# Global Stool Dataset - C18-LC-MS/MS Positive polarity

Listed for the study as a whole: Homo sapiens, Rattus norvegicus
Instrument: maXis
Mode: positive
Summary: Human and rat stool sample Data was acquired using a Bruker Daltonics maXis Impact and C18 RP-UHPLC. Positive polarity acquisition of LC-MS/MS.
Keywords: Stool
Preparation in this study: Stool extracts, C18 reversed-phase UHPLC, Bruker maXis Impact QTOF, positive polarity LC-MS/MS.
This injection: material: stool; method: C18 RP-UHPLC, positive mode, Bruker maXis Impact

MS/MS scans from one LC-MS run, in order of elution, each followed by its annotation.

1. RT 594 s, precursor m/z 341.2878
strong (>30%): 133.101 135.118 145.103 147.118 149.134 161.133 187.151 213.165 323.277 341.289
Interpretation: Level 3: related to the [M+H-2H2O]+ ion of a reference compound, CC(CCCO)C1CCC2C3C(O)CC4CC(O)CCC4(C)C3CC(O)C12C, with -H2O (-18.0106 Da). Ion formula C24H37O+. The link is tentative.
Peaks:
  341.289 C24H37O+ precursor
  323.277 C24H35+ (loss of H2O)
  213.165 C16H21+
  187.151 C14H19+
  161.133 C12H17+
  149.134 C11H17+
  147.118 C11H15+
  145.103 C11H13+
  135.118 C10H15+
  133.101 C10H13+

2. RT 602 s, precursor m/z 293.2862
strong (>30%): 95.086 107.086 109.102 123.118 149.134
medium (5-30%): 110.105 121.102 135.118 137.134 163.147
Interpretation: Tentative composition C20H37O+. Confidence 0.89.
Peaks:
  163.147 C12H19+
  149.134 C11H17+
  137.134 C10H17+
  135.118 C10H15+
  123.118 C9H15+
  121.102 C9H13+
  109.102 C8H13+
  107.086 C8H11+
  95.086 C7H11+

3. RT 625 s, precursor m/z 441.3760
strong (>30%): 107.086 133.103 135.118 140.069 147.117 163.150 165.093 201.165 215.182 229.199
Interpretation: Composition C30H49O2+; not identified further. Class: Prenol lipids. Confidence 0.98.
Peaks:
  229.199 C17H25+
  215.182 C16H23+
  201.165 C15H21+
  165.093 C10H13O2+
  163.150 C12H19+
  147.117 C11H15+
  135.118 C10H15+
  133.103 C10H13+
  107.086 C8H11+

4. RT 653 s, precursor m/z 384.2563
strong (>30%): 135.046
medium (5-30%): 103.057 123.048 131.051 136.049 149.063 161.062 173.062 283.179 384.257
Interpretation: C24H33NO3, [M+H]+: guineensine or an isomer (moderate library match). CC(C)CNC(=O)C=CC=CCCCCCCC=Cc1ccc2c(c1)OCO2 Branching and double-bond position are not determined by this spectrum. Belongs to Benzodioxoles.
Peaks:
  384.257 C24H34NO3+ precursor
  173.062 C11H9O2+
  161.062 C10H9O2+
  135.046 C8H7O2+
  131.051 C9H7O+
  103.057 C8H7+

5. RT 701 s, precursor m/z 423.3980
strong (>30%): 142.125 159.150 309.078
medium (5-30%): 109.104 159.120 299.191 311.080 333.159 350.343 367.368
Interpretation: No confident match or formula.

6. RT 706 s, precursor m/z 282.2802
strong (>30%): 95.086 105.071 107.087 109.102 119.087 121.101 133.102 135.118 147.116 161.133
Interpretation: Composition C18H36NO+; not identified further. Confidence 0.95.
Peaks:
  147.116 C11H15+
  135.118 C10H15+
  133.102 C10H13+
  121.101 C9H13+
  119.087 C9H11+
  109.102 C8H13+
  107.087 C8H11+
  105.071 C8H9+
  95.086 C7H11+

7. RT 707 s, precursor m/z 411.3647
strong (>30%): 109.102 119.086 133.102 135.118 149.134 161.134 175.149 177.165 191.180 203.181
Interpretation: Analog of Soyaspongenol C (CC1(C)C=CC2(C)CCC3(C)C(=CCC4C5(C)CCC(O)C(C)(CO)C5CCC43C)C2C1); mass difference -30.0106, -CH2O. Formula C29H46O, [M+H]+. Treat the relationship as a lead only.
Peaks:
  203.181 C15H23+
  191.180 C14H23+
  177.165 C13H21+
  175.149 C13H19+
  161.134 C12H17+
  149.134 C11H17+
  135.118 C10H15+
  133.102 C10H13+
  119.086 C9H11+
  109.102 C8H13+

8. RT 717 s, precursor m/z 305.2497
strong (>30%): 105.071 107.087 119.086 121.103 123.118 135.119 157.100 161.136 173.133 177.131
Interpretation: Composition C20H33O2+; not identified further. Confidence 0.99.
Peaks:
  173.133 C13H17+
  157.100 C12H13+
  135.119 C10H15+
  123.118 C9H15+
  121.103 C9H13+
  119.086 C9H11+
  107.087 C8H11+
  105.071 C8H9+

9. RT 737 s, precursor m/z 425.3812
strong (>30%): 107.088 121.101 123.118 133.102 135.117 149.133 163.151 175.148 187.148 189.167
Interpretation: Composition C30H49O+; not identified further. Confidence 1.00.
Peaks:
  189.167 C14H21+
  187.148 C14H19+
  175.148 C13H19+
  149.133 C11H17+
  135.117 C10H15+
  133.102 C10H13+
  123.118 C9H15+
  121.101 C9H13+
  107.088 C8H11+

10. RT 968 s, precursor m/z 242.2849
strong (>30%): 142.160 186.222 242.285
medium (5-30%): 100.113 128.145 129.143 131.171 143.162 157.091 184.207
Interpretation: Composition C16H36N+; not identified further. Class: Organonitrogen compounds. Confidence 0.99.
Peaks:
  242.285 C16H36N+ precursor
  186.222 C12H28N+ (loss of C4H8)
  184.207 C12H26N+ (loss of C4H10)
  142.160 C9H20N+
  128.145 C8H18N+
  100.113 C6H14N+
